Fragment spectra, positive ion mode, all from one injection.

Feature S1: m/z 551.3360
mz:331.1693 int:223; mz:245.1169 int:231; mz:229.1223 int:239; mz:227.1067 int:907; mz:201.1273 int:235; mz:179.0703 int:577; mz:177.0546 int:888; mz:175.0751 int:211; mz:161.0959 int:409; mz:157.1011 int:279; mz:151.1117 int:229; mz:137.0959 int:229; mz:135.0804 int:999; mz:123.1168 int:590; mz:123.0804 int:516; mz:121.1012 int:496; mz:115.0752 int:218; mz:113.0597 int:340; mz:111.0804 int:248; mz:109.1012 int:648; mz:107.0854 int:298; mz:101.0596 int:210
Ion C34H47O6+, likely [M+H]+ of C34H46O6; structure open. (p = 0.94). RT = 434 s.
Annotated peaks: 101.0596 = C5H9O2+ | 107.0854 = C8H11+ | 109.1012 = C8H13+ | 111.0804 = C7H11O+ | 113.0597 = C6H9O2+ | 115.0752 = C6H11O2+ | 121.1012 = C9H13+ | 123.1168 = C9H15+ | 135.0804 = C9H11O+ | 137.0959 = C9H13O+ | 151.1117 = C10H15O+ | 157.1011 = C12H13+ | 161.0959 = C11H13O+ | 175.0751 = C11H11O2+ | 177.0546 = C10H9O3+ | 179.0703 = C10H11O3+ | 201.1273 = C14H17O+ | 227.1067 = C15H15O2+ | 229.1223 = C15H17O2+ | 245.1169 = C15H17O3+ | 331.1693 = C23H23O2+

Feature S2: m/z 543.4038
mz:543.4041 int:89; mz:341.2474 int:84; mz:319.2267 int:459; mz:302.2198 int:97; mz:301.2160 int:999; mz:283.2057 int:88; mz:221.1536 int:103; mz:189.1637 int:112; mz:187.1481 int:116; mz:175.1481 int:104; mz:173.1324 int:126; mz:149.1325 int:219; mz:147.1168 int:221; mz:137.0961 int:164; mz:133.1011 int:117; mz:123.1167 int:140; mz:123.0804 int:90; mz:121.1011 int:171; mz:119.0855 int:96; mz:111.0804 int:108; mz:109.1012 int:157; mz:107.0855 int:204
Ion formula C34H55O5+; adduct and structure open. (p = 0.99). RT = 429 s.
Annotated peaks: 107.0855 = C8H11+ | 109.1012 = C8H13+ | 111.0804 = C7H11O+ | 119.0855 = C9H11+ | 121.1011 = C9H13+ | 123.1167 = C9H15+ | 133.1011 = C10H13+ | 137.0961 = C9H13O+ | 147.1168 = C11H15+ | 149.1325 = C11H17+ | 173.1324 = C13H17+ | 175.1481 = C13H19+ | 187.1481 = C14H19+ | 189.1637 = C14H21+ | 221.1536 = C14H21O2+ | 283.2057 = C20H27O+ | 301.2160 = C20H29O2+ | 319.2267 = C20H31O3+ | 341.2474 = C23H33O2+ | 543.4041 = precursor

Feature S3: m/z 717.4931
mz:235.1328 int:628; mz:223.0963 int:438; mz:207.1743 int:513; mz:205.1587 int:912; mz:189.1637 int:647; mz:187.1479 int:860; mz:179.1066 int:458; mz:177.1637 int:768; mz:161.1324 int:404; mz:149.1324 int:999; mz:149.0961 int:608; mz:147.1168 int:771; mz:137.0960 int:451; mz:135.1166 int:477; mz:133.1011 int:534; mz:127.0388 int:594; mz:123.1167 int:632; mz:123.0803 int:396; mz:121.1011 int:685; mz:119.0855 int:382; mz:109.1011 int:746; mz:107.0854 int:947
Ion formula C42H69O9+; adduct and structure open. (p = 0.95). RT = 448 s.
Annotated peaks: 107.0854 = C8H11+ | 109.1011 = C8H13+ | 119.0855 = C9H11+ | 121.1011 = C9H13+ | 123.1167 = C9H15+ | 127.0388 = C6H7O3+ | 133.1011 = C10H13+ | 135.1166 = C10H15+ | 137.0960 = C9H13O+ | 147.1168 = C11H15+ | 149.0961 = C10H13O+ | 149.1324 = C11H17+ | 161.1324 = C12H17+ | 177.1637 = C13H21+ | 179.1066 = C11H15O2+ | 187.1479 = C14H19+ | 189.1637 = C14H21+ | 205.1587 = C14H21O+ | 207.1743 = C14H23O+ | 223.0963 = C12H15O4+ | 235.1328 = C14H19O3+

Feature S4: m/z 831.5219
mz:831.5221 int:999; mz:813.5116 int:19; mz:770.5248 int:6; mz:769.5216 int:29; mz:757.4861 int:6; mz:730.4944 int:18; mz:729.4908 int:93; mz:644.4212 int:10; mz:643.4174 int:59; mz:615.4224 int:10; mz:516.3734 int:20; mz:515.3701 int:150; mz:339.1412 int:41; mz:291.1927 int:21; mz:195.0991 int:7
Ion C45H76NaO12+, likely [M+Na]+ of C45H76O12; structure open. This ion alone may not settle the call. (p = 0.92). RT = 454 s.
Annotated peaks: 195.0991 = C9H16NaO3+ | 291.1927 = C16H28NaO3+ | 339.1412 = C15H24NaO7+ | 515.3701 = C30H52NaO5+ | 615.4224 = C35H60NaO7+ | 769.5216 = C44H74NaO9+ | 813.5116 = C45H74NaO11+ | 831.5221 = precursor

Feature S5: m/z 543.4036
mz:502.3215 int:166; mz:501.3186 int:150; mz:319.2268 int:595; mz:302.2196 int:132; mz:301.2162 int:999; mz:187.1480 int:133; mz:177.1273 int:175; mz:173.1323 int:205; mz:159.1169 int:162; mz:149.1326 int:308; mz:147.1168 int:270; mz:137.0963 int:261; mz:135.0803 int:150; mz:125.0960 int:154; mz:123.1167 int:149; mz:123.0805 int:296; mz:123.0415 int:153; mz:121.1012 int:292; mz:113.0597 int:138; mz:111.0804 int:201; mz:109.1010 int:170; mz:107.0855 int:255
Ion formula C34H55O5+; adduct and structure open. (p = 0.99). RT = 434 s.
Annotated peaks: 107.0855 = C8H11+ | 109.1010 = C8H13+ | 111.0804 = C7H11O+ | 113.0597 = C6H9O2+ | 121.1012 = C9H13+ | 123.1167 = C9H15+ | 125.0960 = C8H13O+ | 135.0803 = C9H11O+ | 137.0963 = C9H13O+ | 147.1168 = C11H15+ | 149.1326 = C11H17+ | 159.1169 = C12H15+ | 173.1323 = C13H17+ | 177.1273 = C12H17O+ | 187.1480 = C14H19+ | 301.2162 = C20H29O2+ | 319.2268 = C20H31O3+

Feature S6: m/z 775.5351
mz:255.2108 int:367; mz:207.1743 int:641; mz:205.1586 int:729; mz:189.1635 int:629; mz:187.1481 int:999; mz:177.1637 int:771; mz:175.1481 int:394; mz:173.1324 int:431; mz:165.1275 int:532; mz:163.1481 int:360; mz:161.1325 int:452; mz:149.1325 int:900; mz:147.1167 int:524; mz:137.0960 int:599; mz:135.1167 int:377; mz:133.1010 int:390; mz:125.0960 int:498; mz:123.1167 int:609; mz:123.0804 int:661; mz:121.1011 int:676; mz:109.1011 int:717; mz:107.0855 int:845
[M+H]+ of C45H74O10: Oligomycin C, CCC1C=CC=CCC(C)C(O)C(C)C(=O)C(C)C(O)C(C)C(=O)C(C)C(O)C(C)C=CC(=O)OC2C(C)C(CC1)OC1(CCC(C)C(CC(C)O)O1)C2C, or an isomer much like it. (p = 0.90). RT = 446 s.
Annotated peaks: 107.0855 = C8H11+ | 109.1011 = C8H13+ | 121.1011 = C9H13+ | 123.1167 = C9H15+ | 125.0960 = C8H13O+ | 133.1010 = C10H13+ | 135.1167 = C10H15+ | 137.0960 = C9H13O+ | 147.1167 = C11H15+ | 149.1325 = C11H17+ | 161.1325 = C12H17+ | 163.1481 = C12H19+ | 165.1275 = C11H17O+ | 173.1324 = C13H17+ | 175.1481 = C13H19+ | 177.1637 = C13H21+ | 187.1481 = C14H19+ | 189.1635 = C14H21+ | 205.1586 = C14H21O+ | 207.1743 = C14H23O+ | 255.2108 = C19H27+
Ranked candidates for C45H74O10 [M+H]+: 16% Oligomycin C, CCC1C=CC=CCC(C)C(O)C(C)C(=O)C(C)C(O)C(C)C(=O)C(C)C(O)C(C)C=CC(=O)OC2C(C)C(CC1)OC1(CCC(C)C(CC(C)O)O1)C2C | 84% none of these

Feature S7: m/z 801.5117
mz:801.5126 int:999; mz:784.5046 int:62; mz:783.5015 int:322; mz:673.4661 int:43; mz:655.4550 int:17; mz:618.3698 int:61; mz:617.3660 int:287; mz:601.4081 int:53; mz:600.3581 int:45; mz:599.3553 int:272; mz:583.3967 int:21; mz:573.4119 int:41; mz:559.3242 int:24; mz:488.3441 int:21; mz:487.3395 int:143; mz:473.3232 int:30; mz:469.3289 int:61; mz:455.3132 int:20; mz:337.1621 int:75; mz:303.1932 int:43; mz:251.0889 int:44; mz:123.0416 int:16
Ion C44H74NaO11+, likely [M+Na]+ of C44H74O11; structure open. (p = 0.98). RT = 434 s.
Annotated peaks: 123.0416 = C5H8NaO2+ | 251.0889 = C11H16NaO5+ | 303.1932 = C17H28NaO3+ | 337.1621 = C16H26NaO6+ | 455.3132 = C27H44NaO4+ | 469.3289 = C28H46NaO4+ | 473.3232 = C27H46NaO5+ | 573.4119 = C33H58NaO6+ | 599.3553 = C33H52NaO8+ | 655.4550 = C38H64NaO7+ | 783.5015 = C44H72NaO10+ | 801.5126 = precursor

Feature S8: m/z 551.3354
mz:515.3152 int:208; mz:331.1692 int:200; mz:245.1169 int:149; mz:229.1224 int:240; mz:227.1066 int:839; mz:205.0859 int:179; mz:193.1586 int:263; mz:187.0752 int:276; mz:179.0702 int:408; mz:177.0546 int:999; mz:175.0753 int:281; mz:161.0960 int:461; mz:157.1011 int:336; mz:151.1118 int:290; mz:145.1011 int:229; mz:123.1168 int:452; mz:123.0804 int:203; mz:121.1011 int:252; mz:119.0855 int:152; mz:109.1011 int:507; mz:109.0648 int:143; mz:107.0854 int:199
Ion C34H47O6+, likely [M+H]+ of C34H46O6; structure open. (p = 0.95). RT = 428 s.
Annotated peaks: 107.0854 = C8H11+ | 109.0648 = C7H9O+ | 109.1011 = C8H13+ | 119.0855 = C9H11+ | 121.1011 = C9H13+ | 123.1168 = C9H15+ | 145.1011 = C11H13+ | 151.1118 = C10H15O+ | 157.1011 = C12H13+ | 161.0960 = C11H13O+ | 175.0753 = C11H11O2+ | 177.0546 = C10H9O3+ | 179.0702 = C10H11O3+ | 187.0752 = C12H11O2+ | 193.1586 = C13H21O+ | 205.0859 = C12H13O3+ | 227.1066 = C15H15O2+ | 229.1224 = C15H17O2+ | 245.1169 = C15H17O3+ | 331.1692 = C23H23O2+ | 515.3152 = C34H43O4+

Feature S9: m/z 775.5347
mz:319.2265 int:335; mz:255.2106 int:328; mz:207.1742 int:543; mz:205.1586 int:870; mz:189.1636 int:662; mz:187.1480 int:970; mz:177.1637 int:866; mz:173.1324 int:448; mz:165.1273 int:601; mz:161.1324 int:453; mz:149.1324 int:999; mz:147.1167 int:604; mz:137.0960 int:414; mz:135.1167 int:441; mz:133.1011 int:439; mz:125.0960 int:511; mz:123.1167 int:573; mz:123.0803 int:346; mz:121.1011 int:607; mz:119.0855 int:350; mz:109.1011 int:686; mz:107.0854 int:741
[M+H]+ of C45H74O10: Oligomycin C, CCC1C=CC=CCC(C)C(O)C(C)C(=O)C(C)C(O)C(C)C(=O)C(C)C(O)C(C)C=CC(=O)OC2C(C)C(CC1)OC1(CCC(C)C(CC(C)O)O1)C2C, or an isomer much like it. (p = 0.90). RT = 441 s.
Annotated peaks: 107.0854 = C8H11+ | 109.1011 = C8H13+ | 119.0855 = C9H11+ | 121.1011 = C9H13+ | 123.1167 = C9H15+ | 125.0960 = C8H13O+ | 133.1011 = C10H13+ | 135.1167 = C10H15+ | 137.0960 = C9H13O+ | 147.1167 = C11H15+ | 149.1324 = C11H17+ | 161.1324 = C12H17+ | 165.1273 = C11H17O+ | 173.1324 = C13H17+ | 177.1637 = C13H21+ | 187.1480 = C14H19+ | 189.1636 = C14H21+ | 205.1586 = C14H21O+ | 207.1742 = C14H23O+ | 255.2106 = C19H27+ | 319.2265 = C20H31O3+
Ranked candidates for C45H74O10 [M+H]+: 16% Oligomycin C, CCC1C=CC=CCC(C)C(O)C(C)C(=O)C(C)C(O)C(C)C(=O)C(C)C(O)C(C)C=CC(=O)OC2C(C)C(CC1)OC1(CCC(C)C(CC(C)O)O1)C2C | 84% none of these

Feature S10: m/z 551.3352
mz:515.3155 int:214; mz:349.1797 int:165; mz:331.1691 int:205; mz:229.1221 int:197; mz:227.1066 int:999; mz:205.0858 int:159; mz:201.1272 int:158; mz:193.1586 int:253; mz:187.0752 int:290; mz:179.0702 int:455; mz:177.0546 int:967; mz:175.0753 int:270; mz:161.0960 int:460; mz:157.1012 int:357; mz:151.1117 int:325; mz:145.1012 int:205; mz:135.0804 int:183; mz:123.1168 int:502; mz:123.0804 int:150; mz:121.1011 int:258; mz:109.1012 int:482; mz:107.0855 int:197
Ion C34H47O6+, likely [M+H]+ of C34H46O6; structure open. (p = 0.95). RT = 443 s.
Annotated peaks: 107.0855 = C8H11+ | 109.1012 = C8H13+ | 121.1011 = C9H13+ | 123.1168 = C9H15+ | 135.0804 = C9H11O+ | 145.1012 = C11H13+ | 151.1117 = C10H15O+ | 157.1012 = C12H13+ | 161.0960 = C11H13O+ | 175.0753 = C11H11O2+ | 177.0546 = C10H9O3+ | 179.0702 = C10H11O3+ | 187.0752 = C12H11O2+ | 193.1586 = C13H21O+ | 201.1272 = C14H17O+ | 205.0858 = C12H13O3+ | 227.1066 = C15H15O2+ | 229.1221 = C15H17O2+ | 331.1691 = C23H23O2+ | 349.1797 = C23H25O3+ | 515.3155 = C34H43O4+

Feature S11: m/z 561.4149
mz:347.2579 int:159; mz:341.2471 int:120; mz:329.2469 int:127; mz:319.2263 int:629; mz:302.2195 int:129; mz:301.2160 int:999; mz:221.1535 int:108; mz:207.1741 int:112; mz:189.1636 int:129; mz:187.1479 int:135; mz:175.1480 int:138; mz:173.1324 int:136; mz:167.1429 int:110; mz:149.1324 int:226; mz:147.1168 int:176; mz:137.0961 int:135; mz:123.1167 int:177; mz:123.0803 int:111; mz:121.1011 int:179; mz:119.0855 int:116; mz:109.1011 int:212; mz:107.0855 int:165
Ion formula C34H57O6+; adduct and structure open. (p = 0.98). RT = 424 s.
Annotated peaks: 107.0855 = C8H11+ | 109.1011 = C8H13+ | 119.0855 = C9H11+ | 121.1011 = C9H13+ | 123.1167 = C9H15+ | 137.0961 = C9H13O+ | 147.1168 = C11H15+ | 149.1324 = C11H17+ | 167.1429 = C11H19O+ | 173.1324 = C13H17+ | 175.1480 = C13H19+ | 187.1479 = C14H19+ | 189.1636 = C14H21+ | 207.1741 = C14H23O+ | 221.1535 = C14H21O2+ | 301.2160 = C20H29O2+ | 319.2263 = C20H31O3+ | 329.2469 = C22H33O2+ | 341.2471 = C23H33O2+ | 347.2579 = C22H35O3+

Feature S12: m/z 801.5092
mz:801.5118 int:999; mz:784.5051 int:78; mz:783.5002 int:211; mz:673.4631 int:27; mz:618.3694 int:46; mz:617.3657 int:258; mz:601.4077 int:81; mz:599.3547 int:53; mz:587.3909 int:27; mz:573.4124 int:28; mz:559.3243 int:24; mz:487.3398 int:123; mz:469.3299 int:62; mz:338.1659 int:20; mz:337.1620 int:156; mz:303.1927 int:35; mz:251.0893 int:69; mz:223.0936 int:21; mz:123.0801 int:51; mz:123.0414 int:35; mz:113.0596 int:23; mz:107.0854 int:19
Ion C44H74NaO11+, likely [M+Na]+ of C44H74O11; structure open. (p = 0.99). RT = 440 s.
Annotated peaks: 107.0854 = C8H11+ | 113.0596 = C6H9O2+ | 123.0414 = C5H8NaO2+ | 223.0936 = C10H16NaO4+ | 251.0893 = C11H16NaO5+ | 303.1927 = C17H28NaO3+ | 337.1620 = C16H26NaO6+ | 587.3909 = C33H56NaO7+ | 599.3547 = C33H52NaO8+ | 673.4631 = C38H66NaO8+ | 783.5002 = C44H72NaO10+ | 801.5118 = precursor

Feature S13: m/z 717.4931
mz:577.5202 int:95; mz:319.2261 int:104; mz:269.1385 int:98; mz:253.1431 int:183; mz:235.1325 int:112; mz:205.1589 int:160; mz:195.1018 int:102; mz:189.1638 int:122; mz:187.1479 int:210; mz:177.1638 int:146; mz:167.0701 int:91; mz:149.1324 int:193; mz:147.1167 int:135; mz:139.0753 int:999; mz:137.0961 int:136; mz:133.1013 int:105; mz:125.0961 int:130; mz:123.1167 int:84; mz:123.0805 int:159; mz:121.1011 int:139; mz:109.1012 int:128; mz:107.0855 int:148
Ion formula C42H69O9+; adduct and structure open. (p = 0.95). RT = 443 s.
Annotated peaks: 107.0855 = C8H11+ | 109.1012 = C8H13+ | 121.1011 = C9H13+ | 123.1167 = C9H15+ | 125.0961 = C8H13O+ | 133.1013 = C10H13+ | 137.0961 = C9H13O+ | 139.0753 = C8H11O2+ | 147.1167 = C11H15+ | 149.1324 = C11H17+ | 167.0701 = C9H11O3+ | 177.1638 = C13H21+ | 187.1479 = C14H19+ | 189.1638 = C14H21+ | 195.1018 = C11H15O3+ | 205.1589 = C14H21O+ | 235.1325 = C14H19O3+ | 253.1431 = C14H21O4+ | 269.1385 = C14H21O5+ | 319.2261 = C20H31O3+

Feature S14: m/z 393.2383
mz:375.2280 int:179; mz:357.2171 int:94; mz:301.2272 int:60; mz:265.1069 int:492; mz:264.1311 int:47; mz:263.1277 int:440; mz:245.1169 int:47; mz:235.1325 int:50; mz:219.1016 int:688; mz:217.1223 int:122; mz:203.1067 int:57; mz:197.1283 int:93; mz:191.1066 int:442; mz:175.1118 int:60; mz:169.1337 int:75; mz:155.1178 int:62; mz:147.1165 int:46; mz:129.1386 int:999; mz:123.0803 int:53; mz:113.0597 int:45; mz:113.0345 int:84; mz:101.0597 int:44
Ion C21H33N2O5+, likely [M+H]+ of C21H32N2O5; structure open. (p = 0.86). RT = 402 s.
Annotated peaks: 101.0597 = C5H9O2+ | 113.0345 = C4H5N2O2+ | 113.0597 = C6H9O2+ | 129.1386 = C7H17N2+ | 147.1165 = C11H15+ | 155.1178 = C8H15N2O+ | 169.1337 = C9H17N2O+ | 175.1118 = C12H15O+ | 191.1066 = C12H15O2+ | 197.1283 = C10H17N2O2+ | 203.1067 = C13H15O2+ | 217.1223 = C14H17O2+ | 219.1016 = C13H15O3+ | 235.1325 = C14H19O3+ | 245.1169 = C15H17O3+ | 263.1277 = C15H19O4+ | 265.1069 = C14H17O5+ | 301.2272 = C19H29N2O+ | 357.2171 = C21H29N2O3+ | 375.2280 = C21H31N2O4+

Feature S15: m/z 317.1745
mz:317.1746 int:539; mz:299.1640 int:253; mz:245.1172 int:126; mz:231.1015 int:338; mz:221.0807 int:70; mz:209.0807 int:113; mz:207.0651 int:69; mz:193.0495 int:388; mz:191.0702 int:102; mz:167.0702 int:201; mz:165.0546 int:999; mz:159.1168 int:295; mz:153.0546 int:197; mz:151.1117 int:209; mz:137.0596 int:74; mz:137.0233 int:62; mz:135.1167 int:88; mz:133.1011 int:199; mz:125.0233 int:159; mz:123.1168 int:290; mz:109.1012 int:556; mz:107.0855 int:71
Ion formula C19H25O4+; adduct and structure open. (p = 1.00). RT = 431 s.
Annotated peaks: 107.0855 = C8H11+ | 109.1012 = C8H13+ | 123.1168 = C9H15+ | 125.0233 = C6H5O3+ | 133.1011 = C10H13+ | 135.1167 = C10H15+ | 137.0233 = C7H5O3+ | 137.0596 = C8H9O2+ | 151.1117 = C10H15O+ | 153.0546 = C8H9O3+ | 159.1168 = C12H15+ | 165.0546 = C9H9O3+ | 167.0702 = C9H11O3+ | 191.0702 = C11H11O3+ | 193.0495 = C10H9O4+ | 207.0651 = C11H11O4+ | 209.0807 = C11H13O4+ | 221.0807 = C12H13O4+ | 231.1015 = C14H15O3+ | 245.1172 = C15H17O3+ | 299.1640 = C19H23O3+ | 317.1746 = precursor

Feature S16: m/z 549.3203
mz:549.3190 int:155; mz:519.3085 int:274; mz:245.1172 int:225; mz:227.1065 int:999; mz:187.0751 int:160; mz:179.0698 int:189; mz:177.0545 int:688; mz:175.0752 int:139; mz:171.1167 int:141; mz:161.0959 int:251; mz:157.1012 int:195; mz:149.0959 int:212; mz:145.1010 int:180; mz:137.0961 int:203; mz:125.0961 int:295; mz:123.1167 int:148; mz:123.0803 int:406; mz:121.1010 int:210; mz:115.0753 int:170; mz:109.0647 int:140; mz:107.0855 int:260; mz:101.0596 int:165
Ion formula C34H45O6+; adduct and structure open. (p = 0.99). RT = 405 s.
Annotated peaks: 101.0596 = C5H9O2+ | 107.0855 = C8H11+ | 109.0647 = C7H9O+ | 115.0753 = C6H11O2+ | 121.1010 = C9H13+ | 123.1167 = C9H15+ | 125.0961 = C8H13O+ | 137.0961 = C9H13O+ | 145.1010 = C11H13+ | 149.0959 = C10H13O+ | 157.1012 = C12H13+ | 161.0959 = C11H13O+ | 171.1167 = C13H15+ | 175.0752 = C11H11O2+ | 177.0545 = C10H9O3+ | 179.0698 = C10H11O3+ | 187.0751 = C12H11O2+ | 227.1065 = C15H15O2+ | 245.1172 = C15H17O3+ | 519.3085 = C33H43O5+ | 549.3190 = precursor

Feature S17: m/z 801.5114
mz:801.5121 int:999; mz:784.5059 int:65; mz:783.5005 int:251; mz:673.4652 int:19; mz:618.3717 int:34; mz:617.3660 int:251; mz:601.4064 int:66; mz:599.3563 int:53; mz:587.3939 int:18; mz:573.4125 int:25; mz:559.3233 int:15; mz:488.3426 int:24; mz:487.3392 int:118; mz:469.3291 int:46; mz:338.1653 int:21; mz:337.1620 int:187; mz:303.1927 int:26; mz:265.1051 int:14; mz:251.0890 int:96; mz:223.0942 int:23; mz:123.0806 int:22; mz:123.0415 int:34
Ion C44H74NaO11+, likely [M+Na]+ of C44H74O11; structure open. (p = 0.99). RT = 439 s.
Annotated peaks: 123.0415 = C5H8NaO2+ | 223.0942 = C10H16NaO4+ | 251.0890 = C11H16NaO5+ | 265.1051 = C12H18NaO5+ | 303.1927 = C17H28NaO3+ | 337.1620 = C16H26NaO6+ | 487.3392 = C28H48NaO5+ | 559.3233 = C30H48NaO8+ | 587.3939 = C35H55O7+ | 599.3563 = C33H52NaO8+ | 601.4064 = C34H58NaO7+ | 783.5005 = C44H72NaO10+ | 801.5121 = precursor

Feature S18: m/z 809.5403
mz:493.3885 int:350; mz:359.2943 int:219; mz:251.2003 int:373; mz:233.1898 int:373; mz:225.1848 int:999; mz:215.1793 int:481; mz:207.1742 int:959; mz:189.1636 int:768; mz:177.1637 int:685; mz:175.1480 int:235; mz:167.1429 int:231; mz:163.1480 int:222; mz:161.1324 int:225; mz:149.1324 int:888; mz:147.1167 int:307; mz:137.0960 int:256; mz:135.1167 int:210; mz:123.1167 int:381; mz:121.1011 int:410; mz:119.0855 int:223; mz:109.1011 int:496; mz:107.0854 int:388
Ion C45H77O12+, likely [M+H]+ of C45H76O12; structure open. (p = 0.97). RT = 455 s.
Annotated peaks: 107.0854 = C8H11+ | 109.1011 = C8H13+ | 119.0855 = C9H11+ | 121.1011 = C9H13+ | 123.1167 = C9H15+ | 135.1167 = C10H15+ | 137.0960 = C9H13O+ | 147.1167 = C11H15+ | 149.1324 = C11H17+ | 161.1324 = C12H17+ | 163.1480 = C12H19+ | 167.1429 = C11H19O+ | 175.1480 = C13H19+ | 177.1637 = C13H21+ | 189.1636 = C14H21+ | 207.1742 = C14H23O+ | 215.1793 = C16H23+ | 225.1848 = C14H25O2+ | 233.1898 = C16H25O+ | 251.2003 = C16H27O2+ | 359.2943 = C24H39O2+ | 493.3885 = C30H53O5+

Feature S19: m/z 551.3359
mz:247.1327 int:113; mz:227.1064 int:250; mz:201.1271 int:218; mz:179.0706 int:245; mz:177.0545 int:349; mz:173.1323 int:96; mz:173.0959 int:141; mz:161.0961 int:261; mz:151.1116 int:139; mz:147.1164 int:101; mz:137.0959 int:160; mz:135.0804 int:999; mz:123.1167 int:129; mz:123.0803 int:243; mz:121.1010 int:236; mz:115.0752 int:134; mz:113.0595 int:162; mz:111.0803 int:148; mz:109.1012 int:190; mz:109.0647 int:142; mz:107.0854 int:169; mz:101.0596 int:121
Ion formula C34H47O6+; adduct and structure open. (p = 1.00). RT = 418 s.
Annotated peaks: 101.0596 = C5H9O2+ | 107.0854 = C8H11+ | 109.0647 = C7H9O+ | 109.1012 = C8H13+ | 111.0803 = C7H11O+ | 113.0595 = C6H9O2+ | 115.0752 = C6H11O2+ | 121.1010 = C9H13+ | 123.1167 = C9H15+ | 135.0804 = C9H11O+ | 137.0959 = C9H13O+ | 147.1164 = C11H15+ | 151.1116 = C10H15O+ | 161.0961 = C11H13O+ | 173.0959 = C12H13O+ | 173.1323 = C13H17+ | 177.0545 = C10H9O3+ | 179.0706 = C10H11O3+ | 201.1271 = C14H17O+ | 227.1064 = C15H15O2+ | 247.1327 = C15H19O3+

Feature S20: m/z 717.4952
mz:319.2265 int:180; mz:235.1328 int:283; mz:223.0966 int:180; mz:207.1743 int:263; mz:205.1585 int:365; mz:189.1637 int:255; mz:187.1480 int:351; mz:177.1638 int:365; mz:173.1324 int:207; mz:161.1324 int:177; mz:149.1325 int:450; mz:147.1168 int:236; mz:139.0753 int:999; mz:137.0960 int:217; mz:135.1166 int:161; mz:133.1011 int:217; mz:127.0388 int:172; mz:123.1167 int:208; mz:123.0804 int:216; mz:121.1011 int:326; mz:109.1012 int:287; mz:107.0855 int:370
Ion formula C42H69O9+; adduct and structure open. (p = 0.95). RT = 446 s.
Annotated peaks: 107.0855 = C8H11+ | 109.1012 = C8H13+ | 121.1011 = C9H13+ | 123.1167 = C9H15+ | 127.0388 = C6H7O3+ | 133.1011 = C10H13+ | 135.1166 = C10H15+ | 137.0960 = C9H13O+ | 139.0753 = C8H11O2+ | 147.1168 = C11H15+ | 149.1325 = C11H17+ | 161.1324 = C12H17+ | 173.1324 = C13H17+ | 177.1638 = C13H21+ | 187.1480 = C14H19+ | 189.1637 = C14H21+ | 205.1585 = C14H21O+ | 207.1743 = C14H23O+ | 223.0966 = C12H15O4+ | 235.1328 = C14H19O3+ | 319.2265 = C20H31O3+

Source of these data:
Source: Streptomyces sp.
Mass spectrometer: Q Exactive
Medium: ISP-2 agar
Material: culture extract
Method: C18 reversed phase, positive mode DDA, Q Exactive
Time: 14 days
Extract: methanol
Study: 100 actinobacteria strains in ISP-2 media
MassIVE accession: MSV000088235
